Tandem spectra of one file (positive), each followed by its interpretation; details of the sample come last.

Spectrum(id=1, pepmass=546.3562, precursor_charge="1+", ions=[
    (116.069, 12),
    (129.109, 12),
    (133.066, 16, "C9H9O+"),
    (184.076, 100, "C12H10NO+"),
    (185.082, 14),
    (193.042, 12),
    (202.111, 13),
    (208.002, 18),
    (371.157, 13),
    (475.196, 12)
])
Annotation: The ion is C28H53NO7P+. (p = 0.98). It comes off at 400 s.

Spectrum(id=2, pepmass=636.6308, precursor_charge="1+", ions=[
    (194.207, 10),
    (200.119, 10),
    (252.270, 16, "C17H34N+"),
    (264.268, 100, "C18H34N+"),
    (265.269, 15),
    (268.299, 13, "C18H38N+"),
    (279.297, 9),
    (282.282, 12, "C18H36NO+"),
    (327.343, 9),
    (634.727, 9)
])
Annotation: [M+H]+ of Cer 18:1;O2/23:0, C41H81NO3 (rule-based lipid annotation). Double-bond positions are not determined. It comes off at 634 s.

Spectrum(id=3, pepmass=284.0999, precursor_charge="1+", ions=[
    (83.895, 3),
    (110.036, 19),
    (120.071, 3),
    (128.046, 4, "C4H6N3O2+"),
    (134.048, 4),
    (135.032, 60),
    (136.031, 5),
    (138.054, 4),
    (152.058, 100),
    (153.052, 8, "C3H9N2O5+")
])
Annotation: Ion C10H14N5O5+, likely [M+H]+ of C10H13N5O5; structure open. (p = 0.95). It comes off at 34 s.
Structure candidates for C10H13N5O5 [M+H]+, most likely first: Guanosine, Nc1nc2c(ncn2C2OC(CO)C(O)C2O)c(=O)[nH]1: 0.41 | not listed: 0.59

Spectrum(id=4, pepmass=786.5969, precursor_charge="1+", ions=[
    (52.003, 11),
    (184.074, 100),
    (185.079, 10),
    (376.950, 7),
    (394.755, 10),
    (425.743, 10),
    (524.303, 9),
    (544.343, 8, "C28H51NO7P+"),
    (581.121, 9),
    (605.542, 15)
])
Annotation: Level 3: PC 36:2 | C44H84NO8P | [M+H]+. It comes off at 411 s.

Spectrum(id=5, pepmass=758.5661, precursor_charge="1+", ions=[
    (184.074, 100),
    (200.119, 9),
    (261.169, 7, "C13H25O5+"),
    (349.186, 7),
    (365.166, 8),
    (492.949, 7),
    (505.308, 9),
    (576.522, 7),
    (591.379, 7),
    (755.403, 9)
])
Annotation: phosphatidylcholine; PC 34:2; C42H80NO8P; [M+H]+. It comes off at 723 s.

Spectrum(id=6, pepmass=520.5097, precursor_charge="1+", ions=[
    (96.091, 5),
    (135.118, 6, "C10H15+"),
    (252.270, 14, "C17H34N+"),
    (264.268, 100, "C18H34N+"),
    (264.979, 5),
    (265.274, 17),
    (266.271, 7),
    (270.317, 10, "C18H40N+"),
    (282.280, 13, "C18H36NO+"),
    (284.296, 5, "C18H38NO+")
])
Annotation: Lipid: Cer 18:1;O2/16:0 (C34H67NO3, [M+H-H2O]+). It comes off at 753 s.

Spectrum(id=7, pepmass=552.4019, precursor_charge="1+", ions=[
    (252.267, 30, "C17H34N+"),
    (264.271, 65),
    (268.266, 18),
    (279.291, 22),
    (346.782, 16),
    (380.391, 33, "C25H50NO+"),
    (411.384, 100, "C26H51O3+"),
    (412.384, 35),
    (506.389, 19),
    (550.632, 34)
])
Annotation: [M+H]+ of LPE 23:0, C28H58NO7P (rule-based lipid annotation). Branching and the place of the chain on the backbone are not determined. It comes off at 561 s.

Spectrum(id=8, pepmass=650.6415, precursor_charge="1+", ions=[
    (252.269, 16, "C17H34N+"),
    (264.270, 100, "C18H34N+"),
    (265.271, 26),
    (282.278, 12, "C18H36NO+"),
    (284.293, 11, "C18H38NO+"),
    (523.594, 10),
    (632.635, 16, "C42H82NO2+ (H2O lost)"),
    (647.430, 17),
    (647.439, 13),
    (648.423, 10)
])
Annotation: Level 3: Cer 18:1;O2/24:0 | C42H83NO3 | [M+H]+. It comes off at 620 s.

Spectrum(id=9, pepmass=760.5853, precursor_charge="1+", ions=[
    (158.020, 12, "C2H9NO5P+"),
    (183.150, 13),
    (184.074, 100),
    (185.081, 20, "C9H13O4+"),
    (229.067, 11),
    (452.229, 11),
    (516.143, 12),
    (559.076, 11),
    (684.651, 12),
    (724.404, 12)
])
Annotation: [M+H]+ of PC 34:1, C42H82NO8P (rule-based lipid annotation). Only the total of carbons and double bonds is known. It comes off at 398 s.

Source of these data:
Species named by the depositors: Homo sapiens
Acquired on: maXis
Study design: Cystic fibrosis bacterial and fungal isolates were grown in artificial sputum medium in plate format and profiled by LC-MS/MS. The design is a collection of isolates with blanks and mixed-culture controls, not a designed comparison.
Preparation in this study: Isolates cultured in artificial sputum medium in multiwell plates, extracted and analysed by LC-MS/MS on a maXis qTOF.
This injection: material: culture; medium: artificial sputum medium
Title: CF Strains ASM Media
Tags: Cystic Fibrosis, isolates, pathogen
